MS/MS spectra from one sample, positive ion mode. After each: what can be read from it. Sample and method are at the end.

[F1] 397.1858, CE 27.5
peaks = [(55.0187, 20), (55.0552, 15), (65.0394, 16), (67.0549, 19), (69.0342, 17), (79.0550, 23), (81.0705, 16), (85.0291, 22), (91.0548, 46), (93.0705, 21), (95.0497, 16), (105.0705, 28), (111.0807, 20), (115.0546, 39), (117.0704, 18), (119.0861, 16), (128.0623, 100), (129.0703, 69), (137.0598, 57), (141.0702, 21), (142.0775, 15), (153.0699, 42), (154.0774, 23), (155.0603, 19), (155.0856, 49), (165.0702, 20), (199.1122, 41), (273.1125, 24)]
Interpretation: Likely formula C20H28O8 ([M+H]+, ion C20H29O8+).
Annotated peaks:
- 55.0187 C3H3O+
- 55.0552 C4H7+
- 65.0394 C5H5+
- 67.0549 C5H7+
- 69.0342 C4H5O+
- 79.0550 C6H7+
- 81.0705 C6H9+
- 85.0291 C4H5O2+
- 91.0548 C7H7+
- 93.0705 C7H9+
- 95.0497 C6H7O+
- 105.0705 C8H9+
- 111.0807 C7H11O+
- 115.0546 C9H7+
- 117.0704 C9H9+
- 119.0861 C9H11+
- 128.0623 C10H8+•
- 129.0703 C10H9+
- 137.0598 C8H9O2+
- 141.0702 C11H9+
- 142.0775 C11H10+•
- 153.0699 C12H9+
- 154.0774 C12H10+•
- 155.0856 C12H11+
- 165.0702 C13H9+
- 199.1122 C14H15O+ loss of C6H14O7

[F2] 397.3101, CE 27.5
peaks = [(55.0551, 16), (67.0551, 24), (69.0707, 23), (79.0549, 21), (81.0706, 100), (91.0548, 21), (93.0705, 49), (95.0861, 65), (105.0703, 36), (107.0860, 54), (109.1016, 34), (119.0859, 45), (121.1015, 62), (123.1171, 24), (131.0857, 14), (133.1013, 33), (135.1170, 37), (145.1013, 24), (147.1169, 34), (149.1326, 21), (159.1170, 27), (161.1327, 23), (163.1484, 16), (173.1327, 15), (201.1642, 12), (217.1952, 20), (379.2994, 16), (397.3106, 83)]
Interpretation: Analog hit: enoxolone | CC1(C(=O)O)CCC2(C)CCC3(C)C(=CC(=O)C4C5(C)CCC(O)C(C)(C)C5CCC43C)C2C1 | [M+H-H2O]+ | delta -56.0262 | -C3H4O. That gives C27H41O2+. The scaffold is a hypothesis.
Annotated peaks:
- 55.0551 C4H7+
- 67.0551 C5H7+
- 69.0707 C5H9+
- 79.0549 C6H7+
- 81.0706 C6H9+
- 91.0548 C7H7+
- 93.0705 C7H9+
- 95.0861 C7H11+
- 105.0703 C8H9+
- 107.0860 C8H11+
- 109.1016 C8H13+
- 119.0859 C9H11+
- 121.1015 C9H13+
- 123.1171 C9H15+
- 131.0857 C10H11+
- 133.1013 C10H13+
- 135.1170 C10H15+
- 145.1013 C11H13+
- 147.1169 C11H15+
- 149.1326 C11H17+
- 159.1170 C12H15+
- 161.1327 C12H17+
- 163.1484 C12H19+
- 173.1327 C13H17+
- 201.1642 C15H21+ loss of C12H20O2
- 379.2994 C27H39O+ loss of H2O
- 397.3106 C27H41O2+ precursor

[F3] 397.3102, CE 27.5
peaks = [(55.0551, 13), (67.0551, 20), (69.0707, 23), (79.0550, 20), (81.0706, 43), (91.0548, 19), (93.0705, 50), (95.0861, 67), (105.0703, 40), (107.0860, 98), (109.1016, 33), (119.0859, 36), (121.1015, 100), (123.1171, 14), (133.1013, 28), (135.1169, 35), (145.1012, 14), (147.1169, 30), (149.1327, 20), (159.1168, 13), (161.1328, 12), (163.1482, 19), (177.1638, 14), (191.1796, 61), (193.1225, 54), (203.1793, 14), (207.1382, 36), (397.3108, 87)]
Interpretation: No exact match. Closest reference: Katonic acid, CC1(C(=O)O)CCC2(C)CCC3(C)C(=CCC4C5(C)CCC(O)C(C)(C)C5CCC43C)C2C1 ([M+H-H2O]+ 439.3571), shifted by -42.0470 (-C3H6). That gives C27H41O2+. Treat the relationship as a lead only.
Annotated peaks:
- 55.0551 C4H7+
- 67.0551 C5H7+
- 69.0707 C5H9+
- 79.0550 C6H7+
- 81.0706 C6H9+
- 91.0548 C7H7+
- 93.0705 C7H9+
- 95.0861 C7H11+
- 105.0703 C8H9+
- 107.0860 C8H11+
- 109.1016 C8H13+
- 119.0859 C9H11+
- 121.1015 C9H13+
- 123.1171 C9H15+
- 133.1013 C10H13+
- 135.1169 C10H15+
- 145.1012 C11H13+
- 147.1169 C11H15+
- 149.1327 C11H17+
- 159.1168 C12H15+
- 161.1328 C12H17+
- 163.1482 C12H19+
- 177.1638 C13H21+
- 191.1796 C14H23+
- 193.1225 C12H17O2+
- 203.1793 C15H23+ loss of C12H18O2
- 207.1382 C13H19O2+ loss of C14H22
- 397.3108 C27H41O2+ precursor

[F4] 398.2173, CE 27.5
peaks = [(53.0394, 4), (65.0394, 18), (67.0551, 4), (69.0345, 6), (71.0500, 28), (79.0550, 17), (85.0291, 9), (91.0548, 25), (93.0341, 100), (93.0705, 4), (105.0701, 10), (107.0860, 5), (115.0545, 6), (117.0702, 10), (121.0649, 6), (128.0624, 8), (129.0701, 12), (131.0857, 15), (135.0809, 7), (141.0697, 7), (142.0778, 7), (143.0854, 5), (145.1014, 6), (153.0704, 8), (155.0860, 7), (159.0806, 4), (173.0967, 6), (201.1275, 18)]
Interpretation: Likely formula C20H28O7 ([M+NH4]+, ion C20H32NO7+).
Annotated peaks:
- 53.0394 C4H5+
- 65.0394 C5H5+
- 69.0345 C4H5O+
- 71.0500 C4H7O+
- 79.0550 C6H7+
- 85.0291 C4H5O2+
- 91.0548 C7H7+
- 93.0341 C6H5O+
- 93.0705 C7H9+
- 105.0701 C8H9+
- 107.0860 C8H11+
- 115.0545 C9H7+
- 117.0702 C9H9+
- 121.0649 C8H9O+
- 129.0701 C10H9+
- 131.0857 C10H11+
- 135.0809 C9H11O+
- 141.0697 C11H9+
- 143.0854 C11H11+
- 145.1014 C11H13+
- 153.0704 C12H9+
- 155.0860 C12H11+
- 159.0806 C11H11O+
- 173.0967 C12H13O+
- 201.1275 C14H17O+ loss of C6H15NO6

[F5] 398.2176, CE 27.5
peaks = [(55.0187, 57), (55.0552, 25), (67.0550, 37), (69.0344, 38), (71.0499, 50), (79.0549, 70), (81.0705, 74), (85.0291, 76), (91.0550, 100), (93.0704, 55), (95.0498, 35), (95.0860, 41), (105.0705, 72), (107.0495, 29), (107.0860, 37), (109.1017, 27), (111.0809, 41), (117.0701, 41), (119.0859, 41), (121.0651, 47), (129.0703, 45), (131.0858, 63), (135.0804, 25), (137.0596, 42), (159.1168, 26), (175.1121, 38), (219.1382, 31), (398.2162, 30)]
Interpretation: The ion is C20H32NO7+.
Annotated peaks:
- 55.0187 C3H3O+
- 55.0552 C4H7+
- 67.0550 C5H7+
- 69.0344 C4H5O+
- 71.0499 C4H7O+
- 79.0549 C6H7+
- 81.0705 C6H9+
- 85.0291 C4H5O2+
- 91.0550 C7H7+
- 93.0704 C7H9+
- 95.0498 C6H7O+
- 95.0860 C7H11+
- 105.0705 C8H9+
- 107.0495 C7H7O+
- 107.0860 C8H11+
- 109.1017 C8H13+
- 111.0809 C7H11O+
- 117.0701 C9H9+
- 119.0859 C9H11+
- 121.0651 C8H9O+
- 129.0703 C10H9+
- 131.0858 C10H11+
- 135.0804 C9H11O+
- 137.0596 C8H9O2+
- 159.1168 C12H15+
- 175.1121 C12H15O+
- 219.1382 C14H19O2+ loss of C6H13NO5
- 398.2162 C20H32NO7+ precursor

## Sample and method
Study organism: Platycodon grandiflorus
Mass spectrometer: Q Exactive
Data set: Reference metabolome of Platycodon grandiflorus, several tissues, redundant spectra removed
